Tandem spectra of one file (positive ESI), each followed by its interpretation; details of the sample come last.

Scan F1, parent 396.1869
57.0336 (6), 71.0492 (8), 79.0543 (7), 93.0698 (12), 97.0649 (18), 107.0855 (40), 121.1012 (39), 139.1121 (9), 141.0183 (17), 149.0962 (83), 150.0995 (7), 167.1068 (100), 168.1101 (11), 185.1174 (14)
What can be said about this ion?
Likely formula C16H26O10 ([M+NH4]+, ion C16H30NO10+). (p = 0.99). Elutes at 342 s. Energy setting: 35.
Peak formulas, by exact mass: 185.1174: C10H17O3+ | 167.1068: C10H15O2+ | 149.0962: C10H13O+ | 141.0183: C6H5O4+ | 139.1121: C9H15O+ | 121.1012: C9H13+ | 107.0855: C8H11+ | 97.0649: C6H9O+ | 93.0698: C7H9+ | 79.0543: C6H7+ | 71.0492: C4H7O+ | 57.0336: C3H5O+

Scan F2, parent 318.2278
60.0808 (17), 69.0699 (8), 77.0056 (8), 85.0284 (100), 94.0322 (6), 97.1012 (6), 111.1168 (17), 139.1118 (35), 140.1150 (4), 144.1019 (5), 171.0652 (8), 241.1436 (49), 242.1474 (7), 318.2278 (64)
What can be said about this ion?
[M+H]+ of CAR 9:0;O, C16H31NO5 (rule-based lipid annotation). Elutes at 342 s. Energy setting: 35.
Peak formulas, by exact mass: 318.2278: C16H32NO5+ precursor | 241.1436: C13H21O4+ loss of C3H11NO | 171.0652: C8H11O4+ | 144.1019: C7H14NO2+ | 139.1118: C9H15O+ | 111.1168: C8H15+ | 97.1012: C7H13+ | 85.0284: C4H5O2+ | 69.0699: C5H9+ | 60.0808: C3H10N+

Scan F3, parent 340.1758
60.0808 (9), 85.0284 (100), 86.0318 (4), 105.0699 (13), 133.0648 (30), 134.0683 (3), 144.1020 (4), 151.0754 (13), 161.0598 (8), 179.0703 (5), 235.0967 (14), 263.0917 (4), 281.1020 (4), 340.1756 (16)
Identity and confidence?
Composition C17H26NO6+; not identified further. Likely class: Fatty Acyls. (p = 1.00). Elutes at 344 s. Energy setting: 35.
Peak formulas, by exact mass: 340.1756: C17H26NO6+ precursor | 235.0967: C13H15O4+ | 179.0703: C10H11O3+ | 161.0598: C10H9O2+ | 151.0754: C9H11O2+ | 144.1020: C7H14NO2+ | 133.0648: C9H9O+ | 105.0699: C8H9+ | 85.0284: C4H5O2+ | 60.0808: C3H10N+

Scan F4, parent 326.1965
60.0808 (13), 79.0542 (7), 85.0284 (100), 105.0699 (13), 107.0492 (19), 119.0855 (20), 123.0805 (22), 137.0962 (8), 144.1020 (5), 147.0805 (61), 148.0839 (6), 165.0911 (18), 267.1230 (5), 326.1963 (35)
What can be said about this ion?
[M+H]+ of CAR 10:3;O, C17H27NO5 (rule-based lipid annotation). Elutes at 349 s. Energy setting: 35.
Peak formulas, by exact mass: 326.1963: C17H28NO5+ precursor | 267.1230: C14H19O5+ loss of C3H9N | 165.0911: C10H13O2+ | 147.0805: C10H11O+ | 144.1020: C7H14NO2+ | 137.0962: C9H13O+ | 123.0805: C8H11O+ | 119.0855: C9H11+ | 107.0492: C7H7O+ | 105.0699: C8H9+ | 85.0284: C4H5O2+ | 79.0542: C6H7+ | 60.0808: C3H10N+

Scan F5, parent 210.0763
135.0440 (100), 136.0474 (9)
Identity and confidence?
Composition C10H12NO4+; not identified further. (p = 1.00). Elutes at 349 s. Energy setting: 35.
Peak formulas, by exact mass: 135.0440: C8H7O2+ loss of C2H5NO2

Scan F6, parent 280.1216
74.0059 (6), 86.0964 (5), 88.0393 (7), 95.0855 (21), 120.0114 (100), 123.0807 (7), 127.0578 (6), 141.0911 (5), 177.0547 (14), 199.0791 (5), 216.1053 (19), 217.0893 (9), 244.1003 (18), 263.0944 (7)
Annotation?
Likely formula C11H21NO5S ([M+H]+, ion C11H22NO5S+). Likely class: Carboxylic acids and derivatives. (p = 0.97). Elutes at 349 s. Energy setting: 35.
Chance of each structure for C11H21NO5S [M+H]+: 0.15 CCCCCC(O)C(SCC(N)C(=O)O)C(=O)O (in silico) | 0.85 other
Peak formulas, by exact mass: 263.0944: C11H19O5S+ loss of NH3 | 244.1003: C11H18NO3S+ loss of 2 H2O | 217.0893: C10H17O3S+ loss of CH5NO2 | 216.1053: C10H18NO2S+ loss of CH2O2 + H2O | 199.0791: C10H15O2S+ loss of CH7NO3 | 141.0911: C8H13O2+ | 127.0578: C7H11S+ | 123.0807: C8H11O+ | 120.0114: C3H6NO2S+ | 95.0855: C7H11+ | 88.0393: C3H6NO2+ | 86.0964: C5H12N+ | 74.0059: C2H4NS+

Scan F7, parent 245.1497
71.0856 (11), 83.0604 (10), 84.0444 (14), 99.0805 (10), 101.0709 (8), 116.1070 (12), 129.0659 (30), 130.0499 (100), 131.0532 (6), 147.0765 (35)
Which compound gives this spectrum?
[M+H]+ of C11H20N2O4; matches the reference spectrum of CCCCCC(=O)NC(CCC(N)=O)C(=O)O. Elutes at 349 s. Energy setting: 35.
Peak formulas, by exact mass: 147.0765: C5H11N2O3+ loss of C6H10O | 130.0499: C5H8NO3+ | 129.0659: C5H9N2O2+ | 116.1070: C6H14NO+ | 101.0709: C4H9N2O+ | 99.0805: C6H11O+ | 84.0444: C4H6NO+ | 83.0604: C4H7N2+ | 71.0856: C5H11+

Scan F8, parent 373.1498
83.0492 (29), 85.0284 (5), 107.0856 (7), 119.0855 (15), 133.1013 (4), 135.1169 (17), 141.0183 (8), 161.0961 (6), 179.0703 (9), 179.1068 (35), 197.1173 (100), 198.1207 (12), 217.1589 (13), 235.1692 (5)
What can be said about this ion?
Likely formula C17H24O9 ([M+H]+, ion C17H25O9+). (p = 0.97). Elutes at 352 s. Energy setting: 35.
Peak formulas, by exact mass: 217.1589: C15H21O+ | 197.1173: C11H17O3+ | 179.1068: C11H15O2+ | 179.0703: C10H11O3+ | 161.0961: C11H13O+ | 141.0183: C6H5O4+ | 135.1169: C10H15+ | 133.1013: C10H13+ | 119.0855: C9H11+ | 107.0856: C8H11+ | 85.0284: C4H5O2+ | 83.0492: C5H7O+

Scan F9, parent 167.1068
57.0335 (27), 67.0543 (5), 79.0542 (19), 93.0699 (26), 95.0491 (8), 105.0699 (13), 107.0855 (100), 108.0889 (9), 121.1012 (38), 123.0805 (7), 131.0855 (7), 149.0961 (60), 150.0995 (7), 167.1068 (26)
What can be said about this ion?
Composition C10H15O2+; not identified further. (p = 1.00). Elutes at 355 s. Energy setting: 35.
Peak formulas, by exact mass: 167.1068: C10H15O2+ precursor | 149.0961: C10H13O+ loss of H2O | 131.0855: C10H11+ loss of 2 H2O | 123.0805: C8H11O+ loss of C2H4O | 121.1012: C9H13+ loss of CH2O2 | 107.0855: C8H11+ loss of C2H4O2 | 105.0699: C8H9+ loss of C2H6O2 | 95.0491: C6H7O+ loss of C4H8O | 93.0699: C7H9+ loss of C3H6O2 | 79.0542: C6H7+ loss of C4H8O2 | 67.0543: C5H7+ | 57.0335: C3H5O+

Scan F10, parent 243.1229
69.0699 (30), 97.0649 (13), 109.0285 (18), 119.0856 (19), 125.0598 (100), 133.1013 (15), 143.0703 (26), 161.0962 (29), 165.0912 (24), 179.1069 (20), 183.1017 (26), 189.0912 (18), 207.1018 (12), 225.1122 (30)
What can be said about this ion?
Composition C12H19O5+; not identified further. (p = 1.00). Elutes at 355 s. Energy setting: 35.
Peak formulas, by exact mass: 225.1122: C12H17O4+ loss of H2O | 207.1018: C12H15O3+ loss of 2 H2O | 189.0912: C12H13O2+ loss of 3 H2O | 183.1017: C10H15O3+ loss of C2H4O2 | 179.1069: C11H15O2+ loss of CH2O2 + H2O | 165.0912: C10H13O2+ loss of C2H6O3 | 161.0962: C11H13O+ loss of CH6O4 | 143.0703: C7H11O3+ | 133.1013: C10H13+ | 125.0598: C7H9O2+ | 119.0856: C9H11+ | 109.0285: C6H5O2+ | 97.0649: C6H9O+ | 69.0699: C5H9+

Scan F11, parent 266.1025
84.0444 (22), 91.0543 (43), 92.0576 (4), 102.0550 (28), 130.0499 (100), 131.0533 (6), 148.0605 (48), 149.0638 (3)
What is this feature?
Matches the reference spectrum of N-Phenylacetylglutamic acid. Formula C13H15NO5, ion [M+H]+, structure O=C(O)CCC(NC(=O)Cc1ccccc1)C(=O)O. Compound class: Organic acids and derivatives / Carboxylic acids and derivatives. Elutes at 357 s. Energy setting: 35.
Peak formulas, by exact mass: 148.0605: C5H10NO4+ | 130.0499: C5H8NO3+ | 102.0550: C4H8NO2+ | 91.0543: C7H7+ benzyl/tropylium | 84.0444: C4H6NO+

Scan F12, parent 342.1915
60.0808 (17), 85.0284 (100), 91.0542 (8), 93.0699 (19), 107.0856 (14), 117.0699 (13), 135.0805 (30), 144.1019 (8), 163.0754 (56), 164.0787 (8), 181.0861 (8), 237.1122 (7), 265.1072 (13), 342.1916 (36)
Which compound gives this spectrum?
Fragments are those of a acylcarnitine. Mass fits CAR 10:3;O2, C17H27NO6, as [M+H]+. Elutes at 358 s. Energy setting: 35.
Peak formulas, by exact mass: 342.1916: C17H28NO6+ precursor | 265.1072: C14H17O5+ loss of C3H11NO | 237.1122: C13H17O4+ | 181.0861: C10H13O3+ | 163.0754: C10H11O2+ | 144.1019: C7H14NO2+ | 135.0805: C9H11O+ | 117.0699: C9H9+ | 107.0856: C8H11+ | 93.0699: C7H9+ | 91.0542: C7H7+ | 85.0284: C4H5O2+ | 60.0808: C3H10N+

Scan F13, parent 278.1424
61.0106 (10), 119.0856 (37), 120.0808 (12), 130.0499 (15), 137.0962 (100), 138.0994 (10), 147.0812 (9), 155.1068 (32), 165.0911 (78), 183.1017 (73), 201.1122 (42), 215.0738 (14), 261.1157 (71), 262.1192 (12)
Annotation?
Composition C12H24NO4S+; not identified further. (p = 0.99). Elutes at 359 s. Energy setting: 35.
Peak formulas, by exact mass: 261.1157: C12H21O4S+ loss of NH3 | 215.0738: C10H15O3S+ loss of C2H9NO | 201.1122: C10H17O4+ loss of C2H7NS | 183.1017: C10H15O3+ loss of C2H9NOS | 165.0911: C10H13O2+ | 155.1068: C9H15O2+ | 147.0812: C10H11O+ | 137.0962: C9H13O+ | 119.0856: C9H11+ | 61.0106: C2H5S+

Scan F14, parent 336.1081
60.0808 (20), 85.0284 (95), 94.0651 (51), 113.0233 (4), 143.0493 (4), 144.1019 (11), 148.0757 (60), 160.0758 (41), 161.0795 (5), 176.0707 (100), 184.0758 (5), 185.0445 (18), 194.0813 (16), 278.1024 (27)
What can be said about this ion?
Composition C16H18NO7+; not identified further. Likely class: Organooxygen compounds. (p = 1.00). Elutes at 360 s. Energy setting: 35.
Peak formulas, by exact mass: 278.1024: C14H16NO5+ loss of C2H2O2 | 194.0813: C10H12NO3+ | 185.0445: C8H9O5+ | 184.0758: C12H10NO+ | 176.0707: C10H10NO2+ | 160.0758: C10H10NO+ | 148.0757: C9H10NO+ | 143.0493: C10H7O+ | 113.0233: C5H5O3+ | 94.0651: C6H8N+ | 85.0284: C4H5O2+ | 60.0808: C3H10N+

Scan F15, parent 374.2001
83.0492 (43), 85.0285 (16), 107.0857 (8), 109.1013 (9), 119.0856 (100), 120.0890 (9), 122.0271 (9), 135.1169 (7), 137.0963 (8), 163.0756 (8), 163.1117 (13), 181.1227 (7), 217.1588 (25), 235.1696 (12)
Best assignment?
Best formula C18H31NO5S as [M+H]+; not identified further. Elutes at 361 s. Energy setting: 35.
Peak formulas, by exact mass: 235.1696: C15H23O2+ | 217.1588: C15H21O+ | 181.1227: C11H17O2+ | 163.1117: C11H15O+ | 163.0756: C10H11O2+ | 137.0963: C9H13O+ | 135.1169: C10H15+ | 122.0271: C3H8NO2S+ | 119.0856: C9H11+ | 109.1013: C8H13+ | 107.0857: C8H11+ | 85.0285: C4H5O2+ | 83.0492: C5H7O+

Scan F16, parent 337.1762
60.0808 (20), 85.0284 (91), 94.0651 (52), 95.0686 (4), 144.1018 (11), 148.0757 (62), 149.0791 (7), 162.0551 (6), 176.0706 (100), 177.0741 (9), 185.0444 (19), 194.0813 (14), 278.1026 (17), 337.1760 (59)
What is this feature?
Likely formula C17H24N2O5 ([M+H]+, ion C17H25N2O5+). (p = 0.90). Elutes at 361 s. Energy setting: 35.
Chance of each structure for C17H24N2O5 [M+H]+: 0.22 C[N+](C)(C)CC(CC(=O)[O-])OC(=O)CCC(=O)Nc1ccccc1 (in silico) | 0.78 other
Peak formulas, by exact mass: 337.1760: C17H25N2O5+ precursor | 278.1026: C14H16NO5+ loss of C3H9N | 194.0813: C10H12NO3+ | 185.0444: C8H9O5+ | 176.0706: C10H10NO2+ | 162.0551: C9H8NO2+ | 148.0757: C9H10NO+ | 144.1018: C7H14NO2+ | 94.0651: C6H8N+ | 85.0284: C4H5O2+ | 60.0808: C3H10N+

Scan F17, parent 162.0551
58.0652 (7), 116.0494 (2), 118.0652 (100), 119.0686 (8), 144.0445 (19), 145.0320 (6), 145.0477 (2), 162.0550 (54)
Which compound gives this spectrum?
Composition C9H8NO2+; not identified further. Likely class: Indoles and derivatives. (p = 1.00). Elutes at 362 s. Energy setting: 35.
Peak formulas, by exact mass: 162.0550: C9H8NO2+ precursor | 144.0445: C9H6NO+ loss of H2O | 118.0652: C8H8N+ loss of CO2

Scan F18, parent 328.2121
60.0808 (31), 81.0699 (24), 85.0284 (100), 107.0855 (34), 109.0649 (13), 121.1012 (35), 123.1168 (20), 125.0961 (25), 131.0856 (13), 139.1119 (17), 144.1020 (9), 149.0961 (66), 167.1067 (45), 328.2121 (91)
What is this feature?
Level 3: CAR 10:2;O | C17H29NO5 | [M+H]+. Elutes at 363 s. Energy setting: 35.
Peak formulas, by exact mass: 328.2121: C17H30NO5+ precursor | 167.1067: C10H15O2+ | 149.0961: C10H13O+ | 144.1020: C7H14NO2+ | 139.1119: C9H15O+ | 131.0856: C10H11+ | 125.0961: C8H13O+ | 123.1168: C9H15+ | 121.1012: C9H13+ | 109.0649: C7H9O+ | 107.0855: C8H11+ | 85.0284: C4H5O2+ | 81.0699: C6H9+ | 60.0808: C3H10N+

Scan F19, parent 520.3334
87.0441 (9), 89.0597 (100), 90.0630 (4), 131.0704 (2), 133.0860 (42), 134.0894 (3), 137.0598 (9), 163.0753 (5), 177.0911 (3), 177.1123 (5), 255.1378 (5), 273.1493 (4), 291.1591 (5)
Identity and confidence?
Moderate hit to undecaethylene glycol, C(COCCOCCOCCO)OCCOCCOCCOCCOCCOCCOCCO; C22H46O12 as [M+NH4]+. The formula is firmer than the structure. Compound class: Organic oxygen compounds > Organooxygen compounds. Elutes at 363 s. Energy setting: 35.
Peak formulas, by exact mass: 177.1123: C8H17O4+ | 133.0860: C6H13O3+ | 131.0704: C6H11O3+ | 89.0597: C4H9O2+ | 87.0441: C4H7O2+

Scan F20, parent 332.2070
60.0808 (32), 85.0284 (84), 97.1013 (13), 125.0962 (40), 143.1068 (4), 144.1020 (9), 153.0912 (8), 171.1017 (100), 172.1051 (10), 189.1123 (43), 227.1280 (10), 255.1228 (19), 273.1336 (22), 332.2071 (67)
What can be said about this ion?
acylcarnitine; CAR 9:1;O2; C16H29NO6; [M+H]+. The places of the oxygens and of any double bond are not determined. Elutes at 366 s. Energy setting: 35.
Peak formulas, by exact mass: 332.2071: C16H30NO6+ precursor | 273.1336: C13H21O6+ loss of C3H9N | 255.1228: C13H19O5+ loss of C3H11NO | 227.1280: C12H19O4+ | 189.1123: C9H17O4+ | 171.1017: C9H15O3+ | 153.0912: C9H13O2+ | 144.1020: C7H14NO2+ | 143.1068: C8H15O2+ | 125.0962: C8H13O+ | 97.1013: C7H13+ | 85.0284: C4H5O2+ | 60.0808: C3H10N+

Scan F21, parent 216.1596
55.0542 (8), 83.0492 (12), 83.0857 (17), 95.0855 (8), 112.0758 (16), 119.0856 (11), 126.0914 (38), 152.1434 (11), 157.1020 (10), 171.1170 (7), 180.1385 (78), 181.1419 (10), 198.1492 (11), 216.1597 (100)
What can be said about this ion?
Composition C11H22NO3+; not identified further. (p = 1.00). Elutes at 366 s. Energy setting: 35.
Peak formulas, by exact mass: 216.1597: C11H22NO3+ precursor | 198.1492: C11H20NO2+ loss of H2O | 180.1385: C11H18NO+ loss of 2 H2O | 152.1434: C10H18N+ loss of CH2O2 + H2O | 126.0914: C7H12NO+ loss of C4H10O2 | 119.0856: C9H11+ loss of C2H11NO3 | 112.0758: C6H10NO+ | 95.0855: C7H11+ | 83.0857: C6H11+ | 83.0492: C5H7O+ | 55.0542: C4H7+

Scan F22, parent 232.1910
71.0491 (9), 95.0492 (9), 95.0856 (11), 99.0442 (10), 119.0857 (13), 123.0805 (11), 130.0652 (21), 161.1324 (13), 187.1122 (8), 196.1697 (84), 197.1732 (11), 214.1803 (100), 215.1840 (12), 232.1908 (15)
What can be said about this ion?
Tentative composition C12H26NO3+. (p = 0.78). Elutes at 370 s. Energy setting: 35.
Peak formulas, by exact mass: 232.1908: C12H26NO3+ precursor | 214.1803: C12H24NO2+ loss of H2O | 196.1697: C12H22NO+ loss of 2 H2O | 161.1324: C12H17+ loss of H9NO3 | 123.0805: C8H11O+ | 119.0857: C9H11+ | 99.0442: C5H7O2+ | 95.0856: C7H11+ | 95.0492: C6H7O+ | 71.0491: C4H7O+

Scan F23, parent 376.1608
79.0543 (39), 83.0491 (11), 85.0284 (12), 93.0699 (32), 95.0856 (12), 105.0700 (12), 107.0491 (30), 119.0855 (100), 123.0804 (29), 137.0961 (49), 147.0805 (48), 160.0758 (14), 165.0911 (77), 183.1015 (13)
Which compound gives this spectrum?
Likely formula C16H22O9 ([M+NH4]+, ion C16H26NO9+). (p = 0.99). Elutes at 371 s. Energy setting: 35.
Peak formulas, by exact mass: 183.1015: C10H15O3+ | 165.0911: C10H13O2+ | 160.0758: C10H10NO+ | 147.0805: C10H11O+ | 137.0961: C9H13O+ | 123.0804: C8H11O+ | 119.0855: C9H11+ | 107.0491: C7H7O+ | 105.0700: C8H9+ | 95.0856: C7H11+ | 93.0699: C7H9+ | 85.0284: C4H5O2+ | 83.0491: C5H7O+ | 79.0543: C6H7+

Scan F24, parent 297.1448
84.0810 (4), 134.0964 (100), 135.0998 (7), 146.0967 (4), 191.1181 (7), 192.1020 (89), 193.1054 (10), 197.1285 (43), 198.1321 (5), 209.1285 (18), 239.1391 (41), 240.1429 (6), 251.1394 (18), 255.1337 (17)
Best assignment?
Likely formula C14H20N2O5 ([M+H]+, ion C14H21N2O5+). (p = 0.99). Elutes at 372 s. Energy setting: 35.
Chance of each structure for C14H20N2O5 [M+H]+: 0.11 CC(=O)NC(CCCCn1cccc1C(=O)CO)C(=O)O (in silico) | 0.03 CC(=O)NC(CCCCn1c(C=O)ccc1CO)C(=O)O (in silico) | 0.86 other
Peak formulas, by exact mass: 255.1337: C12H19N2O4+ loss of C2H2O | 251.1394: C13H19N2O3+ loss of CH2O2 | 239.1391: C12H19N2O3+ loss of C2H2O2 | 209.1285: C11H17N2O2+ loss of C3H4O3 | 197.1285: C10H17N2O2+ | 192.1020: C11H14NO2+ | 191.1181: C11H15N2O+ | 146.0967: C10H12N+ | 134.0964: C9H12N+ | 84.0810: C5H10N+

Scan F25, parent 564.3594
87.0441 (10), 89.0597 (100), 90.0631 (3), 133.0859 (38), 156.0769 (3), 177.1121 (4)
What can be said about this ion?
Tentative: dodecaethylene glycol (C24H50O13, [M+NH4]+), OCCOCCOCCOCCOCCOCCOCCOCCOCCOCCOCCOCCO, or a close isomer. Belongs to Organic oxygen compounds > Organooxygen compounds. Elutes at 373 s. Energy setting: 35.
Peak formulas, by exact mass: 177.1121: C8H17O4+ | 133.0859: C6H13O3+ | 89.0597: C4H9O2+ | 87.0441: C4H7O2+

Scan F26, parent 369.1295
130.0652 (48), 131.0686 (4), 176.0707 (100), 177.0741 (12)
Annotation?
Likely formula C16H17NO8 ([M+NH4]+, ion C16H21N2O8+). (p = 0.99). Elutes at 374 s. Energy setting: 35.
Chance of each structure for C16H17NO8 [M+NH4]+: 0.13 O=C(O)Cc1cn(C2OC(C(=O)O)C(O)C(O)C2O)c2ccccc12 (in silico) | 0.05 Indolylacetylglucuronide, O=C(Cc1c[nH]c2ccccc12)OC1OC(C(=O)O)C(O)C(O)C1O | 0.82 other
Peak formulas, by exact mass: 176.0707: C10H10NO2+ | 130.0652: C9H8N+

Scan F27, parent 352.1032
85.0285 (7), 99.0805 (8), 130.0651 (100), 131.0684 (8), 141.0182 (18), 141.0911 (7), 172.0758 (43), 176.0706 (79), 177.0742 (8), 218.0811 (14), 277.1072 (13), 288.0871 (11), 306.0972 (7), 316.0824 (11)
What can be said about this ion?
Likely formula C16H17NO8 ([M+H]+, ion C16H18NO8+). (p = 0.97). Elutes at 375 s. Energy setting: 35.
Chance of each structure for C16H17NO8 [M+H]+: 0.19 O=C(O)Cc1cn(C2OC(C(=O)O)C(O)C(O)C2O)c2ccccc12 (in silico) | 0.04 Indolylacetylglucuronide, O=C(Cc1c[nH]c2ccccc12)OC1OC(C(=O)O)C(O)C(O)C1O | 0.77 other
Peak formulas, by exact mass: 316.0824: C16H14NO6+ loss of 2 H2O | 306.0972: C15H16NO6+ loss of CH2O2 | 288.0871: C15H14NO5+ loss of CH2O2 + H2O | 277.1072: C15H17O5+ loss of CHNO3 | 218.0811: C12H12NO3+ | 176.0706: C10H10NO2+ | 172.0758: C11H10NO+ | 141.0911: C8H13O2+ | 141.0182: C6H5O4+ | 130.0651: C9H8N+ | 99.0805: C6H11O+ | 85.0285: C4H5O2+

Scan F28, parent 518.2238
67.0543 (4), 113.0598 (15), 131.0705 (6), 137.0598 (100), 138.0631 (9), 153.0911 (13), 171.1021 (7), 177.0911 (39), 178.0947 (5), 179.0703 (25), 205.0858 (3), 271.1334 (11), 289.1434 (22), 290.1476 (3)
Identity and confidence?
Likely formula C23H32O12 ([M+NH4]+, ion C23H36NO12+). (p = 0.98). Elutes at 375 s. Energy setting: 35.
Peak formulas, by exact mass: 289.1434: C17H21O4+ | 271.1334: C17H19O3+ | 179.0703: C10H11O3+ | 177.0911: C11H13O2+ | 171.1021: C9H15O3+ | 153.0911: C9H13O2+ | 137.0598: C8H9O2+ | 131.0705: C6H11O3+ | 113.0598: C6H9O2+

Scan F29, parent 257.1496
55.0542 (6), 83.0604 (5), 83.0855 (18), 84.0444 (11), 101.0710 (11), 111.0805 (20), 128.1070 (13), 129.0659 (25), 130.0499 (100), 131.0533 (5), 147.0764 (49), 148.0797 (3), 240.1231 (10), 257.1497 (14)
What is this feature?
Likely formula C12H20N2O4 ([M+H]+, ion C12H21N2O4+). (p = 0.74). Elutes at 377 s. Energy setting: 35.
Chance of each structure for C12H20N2O4 [M+H]+: 0.17 N(2)-[(2E)-3-methylhex-2-enoyl]-glutamine, CCCC(C)=CC(=O)NC(CCC(N)=O)C(=O)O | 0.06 5-amino-2-(hept-2-enoylamino)-5-oxopentanoic acid, CCCCC=CC(=O)NC(CCC(N)=O)C(=O)O (in silico) | 0.77 other
Peak formulas, by exact mass: 257.1497: C12H21N2O4+ precursor | 240.1231: C12H18NO4+ loss of NH3 | 147.0764: C5H11N2O3+ | 130.0499: C5H8NO3+ | 129.0659: C5H9N2O2+ | 128.1070: C7H14NO+ | 111.0805: C7H11O+ | 101.0710: C4H9N2O+ | 84.0444: C4H6NO+ | 83.0855: C6H11+ | 83.0604: C4H7N2+ | 55.0542: C4H7+

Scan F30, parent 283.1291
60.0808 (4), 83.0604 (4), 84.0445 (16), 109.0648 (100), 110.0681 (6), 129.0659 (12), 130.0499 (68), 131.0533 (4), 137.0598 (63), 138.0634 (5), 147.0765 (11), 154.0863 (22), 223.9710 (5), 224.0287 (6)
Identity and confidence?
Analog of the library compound (CC=CC=CC(=O)NC(CCC(N)=O)C(=O)O); mass difference +42.0106, +C2H2O. Ion C13H19N2O5+, neutral C13H18N2O5. The link is tentative. Elutes at 377 s. Energy setting: 35.
Peak formulas, by exact mass: 154.0863: C8H12NO2+ | 147.0765: C5H11N2O3+ | 137.0598: C8H9O2+ | 130.0499: C5H8NO3+ | 129.0659: C5H9N2O2+ | 109.0648: C7H9O+ | 84.0445: C4H6NO+ | 83.0604: C4H7N2+

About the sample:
MS platform: Thermo Orbitrap Exploris 480
Preparation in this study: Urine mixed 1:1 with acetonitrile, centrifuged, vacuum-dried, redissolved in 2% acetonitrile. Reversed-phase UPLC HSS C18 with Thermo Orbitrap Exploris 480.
Run type: pooled QC
Sample: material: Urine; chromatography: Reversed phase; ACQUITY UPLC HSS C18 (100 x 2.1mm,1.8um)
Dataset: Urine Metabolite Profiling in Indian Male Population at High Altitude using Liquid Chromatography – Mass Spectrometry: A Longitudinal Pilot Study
